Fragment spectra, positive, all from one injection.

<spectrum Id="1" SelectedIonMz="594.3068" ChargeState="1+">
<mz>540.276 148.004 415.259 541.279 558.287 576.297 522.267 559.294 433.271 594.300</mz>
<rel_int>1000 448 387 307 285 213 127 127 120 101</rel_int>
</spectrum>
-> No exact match. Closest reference: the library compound, CC(CCC(O)C(C)C(=O)NCCS(=O)(=O)O)C1CCC2C3C(O)CC4CC(O)CCC4(C)C3CC(O)C12C ([M+Na]+ 596.3228), shifted by -2.0157 (-H2). Formula C29H49NO8S, [M+Na]+. Likely change: two fewer hydrogens (one more ring or double bond). Treat the relationship as a lead only. RT 4.4 min.
Peak formulas, by exact mass: 594.300: precursor; 576.297: C29H47NNaO7S+

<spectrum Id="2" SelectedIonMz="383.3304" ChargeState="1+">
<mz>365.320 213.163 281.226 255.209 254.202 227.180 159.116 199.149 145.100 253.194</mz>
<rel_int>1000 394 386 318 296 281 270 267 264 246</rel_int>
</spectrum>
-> Composition C27H43O+; not identified further. May be an in-source fragment. Confidence 1.00. RT 5.2 min.
Peak formulas, by exact mass: 365.320: C27H41+; 281.226: C21H29+; 254.202: C19H26+•; 253.194: C19H25+; 227.180: C17H23+; 213.163: C16H21+; 159.116: C12H15+; 145.100: C11H13+

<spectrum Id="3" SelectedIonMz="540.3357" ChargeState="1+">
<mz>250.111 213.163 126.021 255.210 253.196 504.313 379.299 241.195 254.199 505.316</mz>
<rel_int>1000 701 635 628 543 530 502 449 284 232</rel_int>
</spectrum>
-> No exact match. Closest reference: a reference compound, CC(CCC(=O)NCCS(=O)(=O)O)C1C(O)CC2C3C(O)CC4CC(O)CCC4(C)C3CCC21C ([M+H-H2O]+ 498.2884), shifted by +42.0470 (+C3H6). That gives C29H50NO6S+. The formula is firmer than the structure. RT 4.7 min.
Peak formulas, by exact mass: 504.313: C29H46NO4S+; 379.299: C27H39O+; 255.210: C19H27+; 250.111: C10H20NO4S+; 241.195: C18H25+; 213.163: C16H21+; 126.021: C2H8NO3S+

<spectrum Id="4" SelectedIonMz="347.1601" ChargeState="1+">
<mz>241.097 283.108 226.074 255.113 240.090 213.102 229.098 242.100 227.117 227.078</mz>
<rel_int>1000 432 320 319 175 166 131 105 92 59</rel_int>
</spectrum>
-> Likely formula C18H22N2O5 ([M+H]+, ion C18H23N2O5+). Confidence 0.95. RT 4.1 min.
Peak formulas, by exact mass: 283.108: C16H15N2O3+; 255.113: C15H15N2O2+; 241.097: C14H13N2O2+; 227.117: C14H15N2O+; 226.074: C13H10N2O2+•; 213.102: C13H13N2O+

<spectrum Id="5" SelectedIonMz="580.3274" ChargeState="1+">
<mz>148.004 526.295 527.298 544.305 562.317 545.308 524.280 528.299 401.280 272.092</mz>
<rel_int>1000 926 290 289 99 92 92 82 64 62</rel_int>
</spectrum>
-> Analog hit: (((3a,7a,14a)-3,7,14-trihydroxy-24-oxocholan-24-yl)amino)ethanesulfonic acid | CC(CCC(=O)NCCS(=O)(=O)O)C1CCC2(O)C3C(O)CC4CC(O)CCC4(C)C3CCC12C | [M+Na]+ | delta +42.0470 | +C3H6. That gives C29H51NO7S ([M+Na]+). The link is tentative. RT 4.7 min.
Peak formulas, by exact mass: 562.317: C29H49NNaO6S+

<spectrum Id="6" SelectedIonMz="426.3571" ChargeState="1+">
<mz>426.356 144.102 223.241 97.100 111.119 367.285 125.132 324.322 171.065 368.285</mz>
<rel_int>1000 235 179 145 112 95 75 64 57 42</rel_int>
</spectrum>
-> Composition C25H48NO4+; not identified further. Class: Fatty Acyls. Confidence 0.97. RT 6.2 min.
Peak formulas, by exact mass: 426.356: precursor; 367.285: C22H39O4+; 223.241: C16H31+; 171.065: C8H11O4+; 144.102: C7H14NO2+; 125.132: C9H17+; 97.100: C7H13+

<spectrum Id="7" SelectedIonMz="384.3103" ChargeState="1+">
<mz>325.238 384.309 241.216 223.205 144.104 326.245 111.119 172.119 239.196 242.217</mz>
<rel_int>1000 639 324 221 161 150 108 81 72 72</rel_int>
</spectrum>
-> Composition C22H42NO4+; not identified further. Class: Fatty Acyls. Confidence 0.99. RT 5.4 min.
Peak formulas, by exact mass: 384.309: precursor; 325.238: C19H33O4+; 241.216: C15H29O2+; 223.205: C15H27O+

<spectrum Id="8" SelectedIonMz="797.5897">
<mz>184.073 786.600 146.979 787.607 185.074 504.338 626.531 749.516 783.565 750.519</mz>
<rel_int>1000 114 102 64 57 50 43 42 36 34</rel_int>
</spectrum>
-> Not annotated. RT 7.7 min.

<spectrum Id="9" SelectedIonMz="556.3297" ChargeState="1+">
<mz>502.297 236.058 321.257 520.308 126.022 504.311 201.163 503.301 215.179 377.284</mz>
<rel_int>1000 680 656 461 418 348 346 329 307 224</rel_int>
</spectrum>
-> Composition C29H50NO7S+; not identified further. Class: Steroids and steroid derivatives. Confidence 1.00. RT 4.8 min.
Peak formulas, by exact mass: 520.308: C29H46NO5S+; 502.297: C29H44NO4S+; 377.284: C27H37O+; 236.058: C8H14NO5S+; 215.179: C16H23+; 201.163: C15H21+; 126.022: C2H8NO3S+

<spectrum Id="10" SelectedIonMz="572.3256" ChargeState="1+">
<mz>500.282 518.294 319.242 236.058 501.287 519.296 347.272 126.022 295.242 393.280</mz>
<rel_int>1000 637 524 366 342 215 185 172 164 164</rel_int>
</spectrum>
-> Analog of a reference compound (CC(CCC(O)C(C)C(=O)NCCS(=O)(=O)O)C1CCC2C3C(O)CC4CC(O)CCC4(C)C3CC(O)C12C); mass difference -2.0157, -H2. Formula C29H49NO8S, [M+H]+. Most simply two fewer hydrogens (one more ring or double bond), position undetermined. The link is tentative. RT 4.4 min.
Peak formulas, by exact mass: 518.294: C29H44NO5S+; 500.282: C29H42NO4S+; 393.280: C27H37O2+; 347.272: C26H35+; 295.242: C22H31+; 236.058: C8H14NO5S+; 126.022: C2H8NO3S+

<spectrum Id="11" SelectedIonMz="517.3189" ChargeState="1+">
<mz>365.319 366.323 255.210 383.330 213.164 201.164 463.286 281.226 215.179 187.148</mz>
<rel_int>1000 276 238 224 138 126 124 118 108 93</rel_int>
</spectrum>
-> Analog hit: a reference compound | CC(CCCC(C)(O)COS(=O)(=O)O)C1CCC2C3C(O)CC4CC(O)CCC4(C)C3CC(O)C12C | [M+H]+ | delta -15.9949 | -O. Likely C27H48O7S, observed as [M+H]+. The link is tentative. RT 5.3 min.
Peak formulas, by exact mass: 463.286: C27H43O4S+; 281.226: C21H29+; 255.210: C19H27+; 215.179: C16H23+; 213.164: C16H21+; 201.164: C15H21+; 187.148: C14H19+

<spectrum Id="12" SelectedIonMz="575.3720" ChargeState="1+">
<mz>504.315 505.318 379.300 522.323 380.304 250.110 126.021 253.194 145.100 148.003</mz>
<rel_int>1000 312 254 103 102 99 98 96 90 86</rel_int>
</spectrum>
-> Likely formula C29H51NO7S ([M+NH4]+, ion C29H55N2O7S+). Confidence 0.96. RT 4.8 min.
Peak formulas, by exact mass: 522.323: C29H48NO5S+; 504.315: C29H46NO4S+; 253.194: C19H25+; 145.100: C11H13+
Ranked candidates for C29H51NO7S [M+NH4]+: CC(CCCC(C)C1CCC2C3C(O)CC4CC(O)CCC4(C)C3CC(O)C12C)C(=O)NCCS(=O)(=O)O: 47%; something else: 53%

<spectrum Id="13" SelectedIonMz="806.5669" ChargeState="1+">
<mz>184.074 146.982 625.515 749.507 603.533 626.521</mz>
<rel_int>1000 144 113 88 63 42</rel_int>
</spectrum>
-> Likely formula C46H80NO8P ([M+H]+, ion C46H81NO8P+). Class: Glycerophospholipids. Confidence 0.93. RT 8.1 min.
Peak formulas, by exact mass: 625.515: C34H74O7P+; 603.533: C39H71O4+; 184.074: C5H15NO4P+

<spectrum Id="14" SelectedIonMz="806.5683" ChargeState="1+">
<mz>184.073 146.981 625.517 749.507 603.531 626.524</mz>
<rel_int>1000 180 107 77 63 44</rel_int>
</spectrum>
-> Likely formula C46H80NO8P ([M+H]+, ion C46H81NO8P+). Class: Glycerophospholipids. Confidence 0.93. RT 7.8 min.
Peak formulas, by exact mass: 626.524: C37H73NO4P+; 184.073: C5H15NO4P+

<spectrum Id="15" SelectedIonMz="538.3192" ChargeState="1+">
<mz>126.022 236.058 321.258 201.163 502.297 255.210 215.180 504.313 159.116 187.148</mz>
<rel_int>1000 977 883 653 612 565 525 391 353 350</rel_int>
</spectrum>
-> Composition C29H48NO6S+; not identified further. Class: Steroids and steroid derivatives. Confidence 0.99. RT 4.8 min.
Peak formulas, by exact mass: 502.297: C29H44NO4S+; 321.258: C24H33+; 255.210: C19H27+; 236.058: C8H14NO5S+; 201.163: C15H21+; 187.148: C14H19+; 159.116: C12H15+; 126.022: C2H8NO3S+

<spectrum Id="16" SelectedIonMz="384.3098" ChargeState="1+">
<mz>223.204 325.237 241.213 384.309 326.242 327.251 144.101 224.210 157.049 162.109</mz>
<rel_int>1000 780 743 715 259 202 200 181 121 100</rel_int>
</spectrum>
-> Composition C22H42NO4+; not identified further. Class: Fatty Acyls. Confidence 0.98. RT 5.5 min.
Peak formulas, by exact mass: 384.309: precursor; 325.237: C19H33O4+; 223.204: C15H27O+; 157.049: C7H9O4+; 144.101: C7H14NO2+

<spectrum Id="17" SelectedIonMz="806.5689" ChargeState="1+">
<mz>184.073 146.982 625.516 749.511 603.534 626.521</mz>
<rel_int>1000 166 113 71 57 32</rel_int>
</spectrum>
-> Likely formula C46H80NO8P ([M+H]+, ion C46H81NO8P+). Class: Glycerophospholipids. Confidence 0.93. RT 8.0 min.
Peak formulas, by exact mass: 749.511: C43H74O8P+; 603.534: C39H71O4+; 184.073: C5H15NO4P+

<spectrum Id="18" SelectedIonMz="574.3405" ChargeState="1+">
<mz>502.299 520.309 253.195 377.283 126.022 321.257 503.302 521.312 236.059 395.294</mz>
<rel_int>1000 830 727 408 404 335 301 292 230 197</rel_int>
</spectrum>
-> Level 2: C29H51NO8S | [M+H]+ | CC(CCC(O)C(C)C(=O)NCCS(=O)(=O)O)C1CCC2C3C(O)CC4CC(O)CCC4(C)C3CC(O)C12C. RT 4.3 min.
Peak formulas, by exact mass: 520.309: C29H46NO5S+; 502.299: C29H44NO4S+; 395.294: C27H39O2+; 377.283: C27H37O+; 253.195: C19H25+; 236.059: C8H14NO5S+; 126.022: C2H8NO3S+

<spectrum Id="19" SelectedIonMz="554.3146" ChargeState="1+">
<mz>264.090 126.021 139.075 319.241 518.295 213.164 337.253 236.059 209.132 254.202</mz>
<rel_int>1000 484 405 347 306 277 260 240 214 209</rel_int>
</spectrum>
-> Composition C29H48NO7S+; not identified further. Confidence 0.98. RT 4.4 min.
Peak formulas, by exact mass: 518.295: C29H44NO5S+; 337.253: C24H33O+; 264.090: C10H18NO5S+; 254.202: C19H26+•; 236.059: C8H14NO5S+; 213.164: C16H21+; 209.132: C16H17+; 139.075: C8H11O2+; 126.021: C2H8NO3S+

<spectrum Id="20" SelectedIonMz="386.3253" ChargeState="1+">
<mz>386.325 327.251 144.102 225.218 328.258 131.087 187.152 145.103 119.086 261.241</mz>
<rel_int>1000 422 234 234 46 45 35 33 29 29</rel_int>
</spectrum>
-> Composition C22H44NO4+; not identified further. Class: Fatty Acyls. Confidence 0.96. RT 5.7 min.
Peak formulas, by exact mass: 386.325: precursor; 327.251: C19H35O4+; 144.102: C7H14NO2+; 119.086: C9H11+

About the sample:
Study organism: Chordata
Acquired on: maXis
Extract: methanol (100%)
Method: C18 reverse phase, ESI positive, maXis Impact HD
Health: no disease reported
Material: feces (bile acid extract)
Animal group: birds
Title: TEST Bile Acids
Tags: Bile Acids
